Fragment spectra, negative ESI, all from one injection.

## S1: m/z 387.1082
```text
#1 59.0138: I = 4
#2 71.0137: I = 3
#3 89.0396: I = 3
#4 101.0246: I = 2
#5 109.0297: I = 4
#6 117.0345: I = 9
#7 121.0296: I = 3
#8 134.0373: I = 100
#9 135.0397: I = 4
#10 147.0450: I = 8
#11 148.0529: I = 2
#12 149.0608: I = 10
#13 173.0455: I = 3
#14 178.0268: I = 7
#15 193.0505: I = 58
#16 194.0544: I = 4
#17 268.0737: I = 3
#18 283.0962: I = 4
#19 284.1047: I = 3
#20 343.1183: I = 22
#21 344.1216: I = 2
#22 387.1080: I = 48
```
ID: Ion formula C20H19O8-; adduct and structure open. Estimated probability 1.00. Collision energy 27.5.
Fragment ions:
m/z 59.0138 C2H3O2-
m/z 117.0345 C8H5O-
m/z 134.0373 C8H6O2-•
m/z 147.0450 C9H7O2-
m/z 149.0608 C9H9O2-
m/z 193.0505 C10H9O4- loss of C10H10O4
m/z 387.1080 C20H19O8- (precursor)

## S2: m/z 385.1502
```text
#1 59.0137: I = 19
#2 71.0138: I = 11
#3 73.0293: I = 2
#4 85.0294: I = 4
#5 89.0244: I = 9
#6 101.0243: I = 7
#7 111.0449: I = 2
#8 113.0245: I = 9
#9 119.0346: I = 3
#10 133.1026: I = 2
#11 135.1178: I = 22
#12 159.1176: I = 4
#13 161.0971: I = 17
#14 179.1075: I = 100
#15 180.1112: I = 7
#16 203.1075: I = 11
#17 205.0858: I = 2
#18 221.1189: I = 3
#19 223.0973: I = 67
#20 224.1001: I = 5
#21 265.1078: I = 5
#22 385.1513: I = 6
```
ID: Ion C18H25O9-, likely [M-H]- of C18H26O9; structure open. Estimated probability 0.97. Collision energy 27.5.
Fragment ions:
m/z 59.0137 C2H3O2-
m/z 71.0138 C3H3O2-
m/z 85.0294 C4H5O2-
m/z 89.0244 C3H5O3-
m/z 101.0243 C4H5O3-
m/z 113.0245 C5H5O3-
m/z 135.1178 C10H15-
m/z 161.0971 C11H13O-
m/z 179.1075 C11H15O2-
m/z 203.1075 C13H15O2- loss of C5H10O7
m/z 223.0973 C12H15O4- loss of C6H10O5
m/z 385.1513 C18H25O9- (precursor)

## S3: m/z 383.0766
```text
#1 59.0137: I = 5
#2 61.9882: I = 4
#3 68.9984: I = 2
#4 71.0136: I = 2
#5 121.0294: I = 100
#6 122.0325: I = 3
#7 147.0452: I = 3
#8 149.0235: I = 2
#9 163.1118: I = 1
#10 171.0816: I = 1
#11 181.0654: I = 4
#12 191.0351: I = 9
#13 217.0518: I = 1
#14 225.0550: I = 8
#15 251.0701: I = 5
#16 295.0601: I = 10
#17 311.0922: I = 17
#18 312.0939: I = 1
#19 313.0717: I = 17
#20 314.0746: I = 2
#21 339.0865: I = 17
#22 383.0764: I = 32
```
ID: Ion C20H15O8-, likely [M-H]- of C20H16O8; structure open. Estimated probability 0.96. Collision energy 27.5.
Possible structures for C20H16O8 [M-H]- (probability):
O=C1OCCOC(=O)c2ccc(cc2)C(=O)OCCOC(=O)c2ccc1cc2: 34%
O=C1OCCOC(=O)c2ccccc2C(=O)OCCOC(=O)c2ccccc21: 15%
O=C1OCCOC(=O)c2cccc(c2)C(=O)OCCOC(=O)c2cccc1c2: 9%
other: 42%
Fragment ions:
m/z 59.0137 C2H3O2-
m/z 121.0294 C7H5O2-
m/z 181.0654 C13H9O-
m/z 191.0351 C10H7O4- loss of C10H8O4
m/z 313.0717 C17H13O6- loss of C3H2O2
m/z 383.0764 C20H15O8- (precursor)

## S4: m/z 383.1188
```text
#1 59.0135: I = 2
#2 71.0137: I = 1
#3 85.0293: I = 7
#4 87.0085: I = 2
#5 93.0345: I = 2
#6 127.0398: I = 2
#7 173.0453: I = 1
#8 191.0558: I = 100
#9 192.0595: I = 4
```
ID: Ion formula C14H23O12-; adduct and structure open. Estimated probability 0.99. Collision energy 27.5.
Fragment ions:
m/z 85.0293 C4H5O2-
m/z 191.0558 C7H11O6- loss of C7H12O6

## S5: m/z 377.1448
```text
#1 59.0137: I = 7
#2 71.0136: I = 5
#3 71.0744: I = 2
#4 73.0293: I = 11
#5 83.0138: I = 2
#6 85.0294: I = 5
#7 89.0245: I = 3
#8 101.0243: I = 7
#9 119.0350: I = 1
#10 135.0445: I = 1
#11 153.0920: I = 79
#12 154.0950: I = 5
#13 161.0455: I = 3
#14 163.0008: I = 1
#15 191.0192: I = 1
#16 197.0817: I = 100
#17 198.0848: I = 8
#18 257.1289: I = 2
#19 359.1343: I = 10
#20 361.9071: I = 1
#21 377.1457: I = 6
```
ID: Ion C16H25O10-, likely [M-H]- of C16H26O10; structure open. Estimated probability 0.97. Collision energy 27.5.
Fragment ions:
m/z 59.0137 C2H3O2-
m/z 71.0136 C3H3O2-
m/z 73.0293 C3H5O2-
m/z 85.0294 C4H5O2-
m/z 101.0243 C4H5O3-
m/z 153.0920 C9H13O2-
m/z 197.0817 C10H13O4- loss of C6H12O6
m/z 377.1457 C16H25O10- (precursor)

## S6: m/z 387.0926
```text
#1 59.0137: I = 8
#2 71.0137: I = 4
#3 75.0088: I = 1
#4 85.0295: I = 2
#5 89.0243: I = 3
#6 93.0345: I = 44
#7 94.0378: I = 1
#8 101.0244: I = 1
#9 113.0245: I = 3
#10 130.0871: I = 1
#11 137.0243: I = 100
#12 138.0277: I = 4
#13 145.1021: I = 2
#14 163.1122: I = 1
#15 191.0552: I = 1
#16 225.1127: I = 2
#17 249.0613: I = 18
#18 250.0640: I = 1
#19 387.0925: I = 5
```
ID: Ion C16H19O11-, likely [M-H]- of C16H20O11; structure open. Class: Organooxygen compounds. Estimated probability 0.96. Collision energy 27.5.
Fragment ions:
m/z 59.0137 C2H3O2-
m/z 93.0345 C6H5O-
m/z 137.0243 C7H5O3-
m/z 249.0613 C9H13O8- loss of C7H6O3
m/z 387.0925 C16H19O11- (precursor)

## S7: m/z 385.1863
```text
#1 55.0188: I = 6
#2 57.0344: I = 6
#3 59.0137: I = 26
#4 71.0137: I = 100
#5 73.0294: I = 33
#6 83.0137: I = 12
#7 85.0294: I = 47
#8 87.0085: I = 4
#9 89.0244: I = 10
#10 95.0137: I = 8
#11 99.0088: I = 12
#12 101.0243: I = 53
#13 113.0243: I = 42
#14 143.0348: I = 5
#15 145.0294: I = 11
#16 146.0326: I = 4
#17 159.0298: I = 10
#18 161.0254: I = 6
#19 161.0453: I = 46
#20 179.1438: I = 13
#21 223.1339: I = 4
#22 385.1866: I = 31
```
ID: Ion C19H29O8-, likely [M-H]- of C19H30O8; structure open. Estimated probability 0.99. Collision energy 27.5.
Possible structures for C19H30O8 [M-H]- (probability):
CC(CCC1C(C(=O)O)=CC=CC1(C)C)OC1OC(CO)C(O)C(O)C1O (in silico): 11%
other: 89%
Fragment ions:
m/z 55.0188 C3H3O-
m/z 57.0344 C3H5O-
m/z 59.0137 C2H3O2-
m/z 71.0137 C3H3O2-
m/z 73.0294 C3H5O2-
m/z 83.0137 C4H3O2-
m/z 85.0294 C4H5O2-
m/z 89.0244 C3H5O3-
m/z 95.0137 C5H3O2-
m/z 99.0088 C4H3O3-
m/z 101.0243 C4H5O3-
m/z 113.0243 C5H5O3-
m/z 143.0348 C6H7O4-
m/z 145.0294 C9H5O2-
m/z 159.0298 C6H7O5-
m/z 161.0254 C9H5O3-
m/z 161.0453 C6H9O5-
m/z 179.1438 C12H19O-
m/z 385.1866 C19H29O8- (precursor)

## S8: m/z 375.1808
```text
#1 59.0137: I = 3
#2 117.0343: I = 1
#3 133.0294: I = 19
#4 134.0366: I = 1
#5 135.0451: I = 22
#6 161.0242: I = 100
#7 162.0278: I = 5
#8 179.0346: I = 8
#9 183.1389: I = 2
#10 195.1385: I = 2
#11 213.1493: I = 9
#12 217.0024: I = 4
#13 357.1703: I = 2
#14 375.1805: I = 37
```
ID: Ion C21H27O6-, likely [M-H]- of C21H28O6; structure open. Class: Cinnamic acids and derivatives. Estimated probability 0.99. Collision energy 27.5.
Fragment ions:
m/z 133.0294 C8H5O2-
m/z 135.0451 C8H7O2-
m/z 161.0242 C9H5O3-
m/z 179.0346 C9H7O4- loss of C12H20O2
m/z 213.1493 C12H21O3- loss of C9H6O3
m/z 375.1805 C21H27O6- (precursor)

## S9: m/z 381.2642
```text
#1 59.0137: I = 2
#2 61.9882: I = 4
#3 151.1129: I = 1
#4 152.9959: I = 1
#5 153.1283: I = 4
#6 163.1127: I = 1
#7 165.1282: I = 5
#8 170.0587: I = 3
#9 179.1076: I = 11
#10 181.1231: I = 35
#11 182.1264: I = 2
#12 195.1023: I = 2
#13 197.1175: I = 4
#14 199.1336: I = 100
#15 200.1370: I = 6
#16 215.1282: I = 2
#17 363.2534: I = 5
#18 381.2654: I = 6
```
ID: Ion formula C22H37O5-; adduct and structure open. Estimated probability 1.00. Collision energy 27.5.
Fragment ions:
m/z 165.1282 C11H17O-
m/z 179.1076 C11H15O2-
m/z 181.1231 C11H17O2-
m/z 199.1336 C11H19O3- loss of C11H18O2
m/z 381.2654 C22H37O5- (precursor)

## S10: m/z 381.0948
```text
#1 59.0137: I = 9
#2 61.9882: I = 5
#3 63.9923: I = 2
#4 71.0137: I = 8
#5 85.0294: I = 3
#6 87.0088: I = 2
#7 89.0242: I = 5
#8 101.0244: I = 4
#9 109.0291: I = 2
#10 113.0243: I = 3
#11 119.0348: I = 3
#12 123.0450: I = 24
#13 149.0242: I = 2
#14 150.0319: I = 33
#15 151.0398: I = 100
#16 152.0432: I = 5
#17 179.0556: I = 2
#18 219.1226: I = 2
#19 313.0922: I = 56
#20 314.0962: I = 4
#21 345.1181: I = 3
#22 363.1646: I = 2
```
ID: Ion C15H22ClO9-, likely [M+Cl]- of C15H22O9; structure open. Estimated probability 0.96. Collision energy 27.5.
Possible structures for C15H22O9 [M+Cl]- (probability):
COC(COC1OC(CO)C(O)C(O)C1O)c1ccc(O)c(O)c1 (in silico): 11%
other: 89%
Fragment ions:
m/z 59.0137 C2H3O2-
m/z 71.0137 C3H3O2-
m/z 89.0242 C3H5O3-
m/z 101.0244 C4H5O3-
m/z 123.0450 C7H7O2-
m/z 150.0319 C8H6O3-•
m/z 151.0398 C8H7O3-

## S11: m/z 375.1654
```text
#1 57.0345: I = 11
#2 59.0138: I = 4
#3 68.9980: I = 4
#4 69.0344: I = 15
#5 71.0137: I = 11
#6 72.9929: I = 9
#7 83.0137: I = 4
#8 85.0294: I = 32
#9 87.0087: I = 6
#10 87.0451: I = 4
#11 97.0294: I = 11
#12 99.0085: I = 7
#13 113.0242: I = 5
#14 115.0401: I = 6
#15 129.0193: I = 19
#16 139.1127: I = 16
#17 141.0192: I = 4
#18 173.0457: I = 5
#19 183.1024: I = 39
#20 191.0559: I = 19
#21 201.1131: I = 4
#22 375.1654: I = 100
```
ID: Ion formula C17H27O9-; adduct and structure open. Estimated probability 1.00. Collision energy 27.5.
Fragment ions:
m/z 57.0345 C3H5O-
m/z 59.0138 C2H3O2-
m/z 68.9980 C3HO2-
m/z 69.0344 C4H5O-
m/z 71.0137 C3H3O2-
m/z 72.9929 C2HO3-
m/z 83.0137 C4H3O2-
m/z 85.0294 C4H5O2-
m/z 87.0087 C3H3O3-
m/z 87.0451 C4H7O2-
m/z 97.0294 C5H5O2-
m/z 99.0085 C4H3O3-
m/z 113.0242 C5H5O3-
m/z 115.0401 C5H7O3-
m/z 129.0193 C5H5O4-
m/z 139.1127 C9H15O-
m/z 141.0192 C6H5O4-
m/z 173.0457 C7H9O5-
m/z 183.1024 C10H15O3- loss of C7H12O6
m/z 191.0559 C7H11O6- loss of C10H16O3
m/z 201.1131 C10H17O4- loss of C7H10O5
m/z 375.1654 C17H27O9- (precursor)

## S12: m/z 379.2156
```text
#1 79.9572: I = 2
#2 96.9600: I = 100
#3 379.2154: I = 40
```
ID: Ion C18H35O6S-, likely [M-H]- of C18H36O6S; structure open. Estimated probability 0.99. Collision energy 27.5.
Possible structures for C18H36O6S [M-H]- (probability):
10-sulfooxyoctadecanoic acid, CCCCCCCCC(CCCCCCCCC(=O)O)OS(=O)(=O)O: 16%
9-sulfooxyoctadecanoic acid, CCCCCCCCCC(CCCCCCCC(=O)O)OS(=O)(=O)O: 14%
CCCCCCC(CCCCCCCCCCC(=O)O)OS(=O)(=O)O (in silico): 7%
other: 63%
Fragment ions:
m/z 96.9600 HO4S-
m/z 379.2154 C18H35O6S- (precursor)

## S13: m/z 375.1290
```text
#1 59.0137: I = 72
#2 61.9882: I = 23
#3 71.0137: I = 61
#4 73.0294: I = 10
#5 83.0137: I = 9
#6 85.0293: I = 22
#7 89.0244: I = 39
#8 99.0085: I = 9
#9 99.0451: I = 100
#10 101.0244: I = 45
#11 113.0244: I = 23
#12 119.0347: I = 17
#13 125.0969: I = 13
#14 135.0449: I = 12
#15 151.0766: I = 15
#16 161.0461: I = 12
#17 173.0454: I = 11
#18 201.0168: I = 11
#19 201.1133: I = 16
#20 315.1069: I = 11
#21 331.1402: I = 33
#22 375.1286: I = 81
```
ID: Ion formula C16H23O10-; adduct and structure open. Estimated probability 1.00. Collision energy 27.5.
Fragment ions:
m/z 59.0137 C2H3O2-
m/z 71.0137 C3H3O2-
m/z 73.0294 C3H5O2-
m/z 83.0137 C4H3O2-
m/z 85.0293 C4H5O2-
m/z 89.0244 C3H5O3-
m/z 99.0085 C4H3O3-
m/z 99.0451 C5H7O2-
m/z 101.0244 C4H5O3-
m/z 113.0244 C5H5O3-
m/z 119.0347 C4H7O4-
m/z 125.0969 C8H13O-
m/z 135.0449 C8H7O2-
m/z 151.0766 C9H11O2-
m/z 161.0461 C6H9O5-
m/z 173.0454 C7H9O5-
m/z 201.1133 C10H17O4- loss of C6H6O6
m/z 331.1402 C15H23O8- loss of CO2
m/z 375.1286 C16H23O10- (precursor)

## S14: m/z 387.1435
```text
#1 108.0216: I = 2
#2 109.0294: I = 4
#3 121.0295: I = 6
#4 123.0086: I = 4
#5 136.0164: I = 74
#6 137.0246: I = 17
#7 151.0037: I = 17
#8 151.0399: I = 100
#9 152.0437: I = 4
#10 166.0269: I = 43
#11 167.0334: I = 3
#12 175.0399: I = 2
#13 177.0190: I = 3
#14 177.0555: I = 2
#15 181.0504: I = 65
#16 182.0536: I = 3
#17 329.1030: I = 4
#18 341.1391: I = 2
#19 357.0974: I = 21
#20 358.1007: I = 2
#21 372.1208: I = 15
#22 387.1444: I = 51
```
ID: [M-H]- of C21H24O7: Medioresil, COc1cc(C2OCC3C(c4cc(OC)c(O)c(OC)c4)OCC23)ccc1O, or an isomer much like it. Estimated probability 0.90. Collision energy 27.5.
Possible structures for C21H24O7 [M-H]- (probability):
Medioresil, COc1cc(C2OCC3C(c4cc(OC)c(O)c(OC)c4)OCC23)ccc1O: 28%
other: 72%
Fragment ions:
m/z 121.0295 C7H5O2-
m/z 136.0164 C7H4O3-•
m/z 137.0246 C7H5O3-
m/z 151.0399 C8H7O3-
m/z 166.0269 C8H6O4-•
m/z 181.0504 C9H9O4-
m/z 387.1444 C21H23O7- (precursor)

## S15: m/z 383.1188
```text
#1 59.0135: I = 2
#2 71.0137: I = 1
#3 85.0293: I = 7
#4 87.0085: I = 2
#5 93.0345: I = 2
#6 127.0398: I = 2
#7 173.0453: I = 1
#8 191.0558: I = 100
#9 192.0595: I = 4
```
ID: Ion formula C14H23O12-; adduct and structure open. Estimated probability 0.99. Collision energy 27.5.
Fragment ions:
m/z 85.0293 C4H5O2-
m/z 191.0558 C7H11O6- loss of C7H12O6

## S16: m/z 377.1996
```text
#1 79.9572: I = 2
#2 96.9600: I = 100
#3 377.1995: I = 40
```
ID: Ion C18H33O6S-, likely [M-H]- of C18H34O6S; structure open. Class: Fatty Acyls. Estimated probability 0.99. Collision energy 27.5.
Possible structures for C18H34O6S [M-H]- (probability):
12-sulfooxyoctadec-9-enoic acid, CCCCCCC(CC=CCCCCCCCC(=O)O)OS(=O)(=O)O: 11%
CCCCCC=CCC(CCCCCCCCC(=O)O)OS(=O)(=O)O (in silico): 10%
sulfo (Z,12R)-12-hydroxyoctadec-9-enoate, CCCCCCC(O)CC=CCCCCCCCC(=O)OS(=O)(=O)O: 3%
other: 76%
Fragment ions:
m/z 96.9600 HO4S-
m/z 377.1995 C18H33O6S- (precursor)

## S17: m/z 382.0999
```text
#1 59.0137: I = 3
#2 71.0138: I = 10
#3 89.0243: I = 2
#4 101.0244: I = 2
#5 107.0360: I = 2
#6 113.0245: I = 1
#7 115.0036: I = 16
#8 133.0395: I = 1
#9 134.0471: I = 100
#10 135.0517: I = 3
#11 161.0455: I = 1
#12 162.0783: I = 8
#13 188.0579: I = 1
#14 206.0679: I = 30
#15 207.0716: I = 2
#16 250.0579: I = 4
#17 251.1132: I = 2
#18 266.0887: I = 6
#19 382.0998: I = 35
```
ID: Neutral formula C14H17N5O8 ([M-H]-); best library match S-N6-succinyladenosine, SMILES O=C(O)CC(Nc1ncnc2c1ncn2C1OC(CO)C(O)C1O)C(=O)O. Class: Purine nucleosides. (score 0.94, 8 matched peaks). Collision energy 27.5.
Fragment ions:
m/z 71.0138 C3H3O2-
m/z 115.0036 C4H3O4- (*C(CC(=O)O)C(=O)O)
m/z 188.0579 C8H6N5O- loss of C6H10O7
m/z 382.0998 C14H16N5O8- (precursor)

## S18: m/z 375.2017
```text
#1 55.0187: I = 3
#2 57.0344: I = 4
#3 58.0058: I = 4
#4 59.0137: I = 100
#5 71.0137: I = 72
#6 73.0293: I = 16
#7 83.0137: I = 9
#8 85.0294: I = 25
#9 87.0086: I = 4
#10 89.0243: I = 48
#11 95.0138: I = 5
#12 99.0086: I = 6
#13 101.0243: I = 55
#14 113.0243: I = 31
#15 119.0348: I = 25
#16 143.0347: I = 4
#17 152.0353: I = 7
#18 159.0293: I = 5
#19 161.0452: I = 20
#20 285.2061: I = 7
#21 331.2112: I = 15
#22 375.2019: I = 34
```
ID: Ion C18H31O8-, likely [M-H]- of C18H32O8; structure open. Estimated probability 0.96. Collision energy 27.5.
Possible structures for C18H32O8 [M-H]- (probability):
O=C(O)CCCCCCCC=CCCOC1OC(CO)C(O)C(O)C1O: 25%
other: 75%
Fragment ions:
m/z 59.0137 C2H3O2-
m/z 71.0137 C3H3O2-
m/z 73.0293 C3H5O2-
m/z 83.0137 C4H3O2-
m/z 85.0294 C4H5O2-
m/z 89.0243 C3H5O3-
m/z 95.0138 C5H3O2-
m/z 99.0086 C4H3O3-
m/z 101.0243 C4H5O3-
m/z 113.0243 C5H5O3-
m/z 119.0348 C4H7O4-
m/z 159.0293 C6H7O5-
m/z 161.0452 C6H9O5-
m/z 375.2019 C18H31O8- (precursor)

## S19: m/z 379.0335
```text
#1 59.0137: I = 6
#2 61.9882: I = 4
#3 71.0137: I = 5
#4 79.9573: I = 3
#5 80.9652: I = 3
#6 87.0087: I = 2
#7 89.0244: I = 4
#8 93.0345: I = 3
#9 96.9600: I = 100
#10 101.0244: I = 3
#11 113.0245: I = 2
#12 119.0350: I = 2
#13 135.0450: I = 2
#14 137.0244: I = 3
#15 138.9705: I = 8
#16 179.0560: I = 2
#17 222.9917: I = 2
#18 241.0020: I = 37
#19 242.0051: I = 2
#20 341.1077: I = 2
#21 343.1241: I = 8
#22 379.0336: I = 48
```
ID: Ion C13H15O11S-, likely [M-H]- of C13H16O11S; structure open. Estimated probability 0.99. Collision energy 27.5.
Fragment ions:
m/z 59.0137 C2H3O2-
m/z 71.0137 C3H3O2-
m/z 89.0244 C3H5O3-
m/z 96.9600 HO4S-
m/z 138.9705 C2H3O5S-
m/z 241.0020 C6H9O8S- loss of C7H6O3
m/z 379.0336 C13H15O11S- (precursor)

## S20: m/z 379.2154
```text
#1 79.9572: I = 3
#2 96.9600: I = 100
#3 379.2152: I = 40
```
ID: Ion C18H35O6S-, likely [M-H]- of C18H36O6S; structure open. Estimated probability 0.99. Collision energy 27.5.
Possible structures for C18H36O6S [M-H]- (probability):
10-sulfooxyoctadecanoic acid, CCCCCCCCC(CCCCCCCCC(=O)O)OS(=O)(=O)O: 16%
9-sulfooxyoctadecanoic acid, CCCCCCCCCC(CCCCCCCC(=O)O)OS(=O)(=O)O: 14%
CCCCCCC(CCCCCCCCCCC(=O)O)OS(=O)(=O)O (in silico): 7%
other: 63%
Fragment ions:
m/z 96.9600 HO4S-
m/z 379.2152 C18H35O6S- (precursor)

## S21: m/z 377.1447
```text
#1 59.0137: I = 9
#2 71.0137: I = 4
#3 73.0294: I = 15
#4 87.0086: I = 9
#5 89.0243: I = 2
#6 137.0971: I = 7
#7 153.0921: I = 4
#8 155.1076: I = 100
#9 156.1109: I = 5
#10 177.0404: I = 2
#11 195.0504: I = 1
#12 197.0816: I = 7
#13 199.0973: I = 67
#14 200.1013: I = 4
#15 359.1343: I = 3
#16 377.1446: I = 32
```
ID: Ion C16H25O10-, likely [M-H]- of C16H26O10; structure open. Estimated probability 0.95. Collision energy 27.5.
Fragment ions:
m/z 59.0137 C2H3O2-
m/z 71.0137 C3H3O2-
m/z 73.0294 C3H5O2-
m/z 87.0086 C3H3O3-
m/z 137.0971 C9H13O-
m/z 153.0921 C9H13O2-
m/z 155.1076 C9H15O2-
m/z 197.0816 C10H13O4- loss of C6H12O6
m/z 199.0973 C10H15O4- loss of C6H10O6
m/z 377.1446 C16H25O10- (precursor)

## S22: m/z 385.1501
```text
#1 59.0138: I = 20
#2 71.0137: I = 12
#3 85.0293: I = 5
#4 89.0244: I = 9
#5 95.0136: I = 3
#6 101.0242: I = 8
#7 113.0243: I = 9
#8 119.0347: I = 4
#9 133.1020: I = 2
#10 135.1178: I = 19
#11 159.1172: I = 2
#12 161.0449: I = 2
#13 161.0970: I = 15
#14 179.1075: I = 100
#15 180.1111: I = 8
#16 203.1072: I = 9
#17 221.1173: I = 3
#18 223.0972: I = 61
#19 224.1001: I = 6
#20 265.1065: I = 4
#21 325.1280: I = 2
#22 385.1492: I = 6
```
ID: Ion C18H25O9-, likely [M-H]- of C18H26O9; structure open. Estimated probability 0.97. Collision energy 27.5.
Fragment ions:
m/z 59.0138 C2H3O2-
m/z 71.0137 C3H3O2-
m/z 85.0293 C4H5O2-
m/z 89.0244 C3H5O3-
m/z 101.0242 C4H5O3-
m/z 113.0243 C5H5O3-
m/z 135.1178 C10H15-
m/z 161.0970 C11H13O-
m/z 179.1075 C11H15O2-
m/z 223.0972 C12H15O4- loss of C6H10O5
m/z 385.1492 C18H25O9- (precursor)

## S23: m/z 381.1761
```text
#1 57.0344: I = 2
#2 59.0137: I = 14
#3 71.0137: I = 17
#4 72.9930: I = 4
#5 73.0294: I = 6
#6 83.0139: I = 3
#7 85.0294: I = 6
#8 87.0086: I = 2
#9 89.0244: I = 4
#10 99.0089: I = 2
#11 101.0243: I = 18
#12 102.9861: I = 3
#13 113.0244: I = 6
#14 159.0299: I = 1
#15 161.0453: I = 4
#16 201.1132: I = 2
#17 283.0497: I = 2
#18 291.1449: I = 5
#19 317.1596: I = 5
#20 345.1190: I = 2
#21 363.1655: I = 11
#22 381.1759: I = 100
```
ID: Ion formula C16H29O10-; adduct and structure open. Estimated probability 1.00. Collision energy 27.5.
Fragment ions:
m/z 57.0344 C3H5O-
m/z 59.0137 C2H3O2-
m/z 71.0137 C3H3O2-
m/z 72.9930 C2HO3-
m/z 73.0294 C3H5O2-
m/z 83.0139 C4H3O2-
m/z 85.0294 C4H5O2-
m/z 87.0086 C3H3O3-
m/z 89.0244 C3H5O3-
m/z 99.0089 C4H3O3-
m/z 101.0243 C4H5O3-
m/z 113.0244 C5H5O3-
m/z 159.0299 C6H7O5-
m/z 161.0453 C6H9O5-
m/z 201.1132 C10H17O4- loss of C6H12O6
m/z 291.1449 C13H23O7- loss of C3H6O3
m/z 381.1759 C16H29O10- (precursor)

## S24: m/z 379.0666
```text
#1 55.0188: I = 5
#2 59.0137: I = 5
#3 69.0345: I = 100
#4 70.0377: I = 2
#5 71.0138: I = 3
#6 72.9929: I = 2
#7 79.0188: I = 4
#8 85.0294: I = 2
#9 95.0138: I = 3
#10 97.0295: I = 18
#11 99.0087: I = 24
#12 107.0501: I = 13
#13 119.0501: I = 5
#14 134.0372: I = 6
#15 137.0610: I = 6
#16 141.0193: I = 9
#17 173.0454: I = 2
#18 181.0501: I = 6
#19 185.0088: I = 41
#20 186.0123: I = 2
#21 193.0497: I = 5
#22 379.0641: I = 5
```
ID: Ion C17H15O10-, likely [M-H]- of C17H16O10; structure open. Estimated probability 0.98. Collision energy 27.5.
Fragment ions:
m/z 55.0188 C3H3O-
m/z 59.0137 C2H3O2-
m/z 69.0345 C4H5O-
m/z 79.0188 C5H3O-
m/z 97.0295 C5H5O2-
m/z 99.0087 C4H3O3-
m/z 107.0501 C7H7O-
m/z 119.0501 C8H7O-
m/z 137.0610 C8H9O2-
m/z 141.0193 C6H5O4-
m/z 181.0501 C9H9O4- loss of C8H6O6
m/z 185.0088 C7H5O6- loss of C10H10O4
m/z 379.0641 C17H15O10- (precursor)

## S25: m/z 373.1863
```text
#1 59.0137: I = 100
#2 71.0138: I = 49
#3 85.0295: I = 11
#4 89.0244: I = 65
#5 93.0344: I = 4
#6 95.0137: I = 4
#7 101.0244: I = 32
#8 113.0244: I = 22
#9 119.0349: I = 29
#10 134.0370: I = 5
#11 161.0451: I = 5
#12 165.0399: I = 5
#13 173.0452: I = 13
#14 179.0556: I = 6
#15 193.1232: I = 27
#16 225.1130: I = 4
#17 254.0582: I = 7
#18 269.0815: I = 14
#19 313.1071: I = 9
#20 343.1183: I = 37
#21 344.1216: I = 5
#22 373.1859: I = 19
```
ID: Tentative: 2-[2-[(Z)-pent-2-enyl]-3-[3,4,5-trihydroxy-6-(hydroxymethyl)oxan-2-yl]oxycyclopentyl]acetic acid (C18H30O8, [M-H]-), CCC=CCC1C(CC(=O)O)CCC1OC1OC(CO)C(O)C(O)C1O, or a close isomer. Compound class: Fatty Acyls. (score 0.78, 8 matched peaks). Collision energy 27.5.
Fragment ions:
m/z 59.0137 C2H3O2-
m/z 71.0138 C3H3O2-
m/z 85.0295 C4H5O2-
m/z 89.0244 C3H5O3-
m/z 101.0244 C4H5O3-
m/z 113.0244 C5H5O3-
m/z 119.0349 C4H7O4-
m/z 193.1232 C12H17O2- loss of C6H12O6
m/z 373.1859 C18H29O8- (precursor)

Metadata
Study organism: Osmanthus fragrans
Acquired on: Q Exactive
Dataset: Reference metabolome of Osmanthus fragrans, several tissues, redundant spectra removed
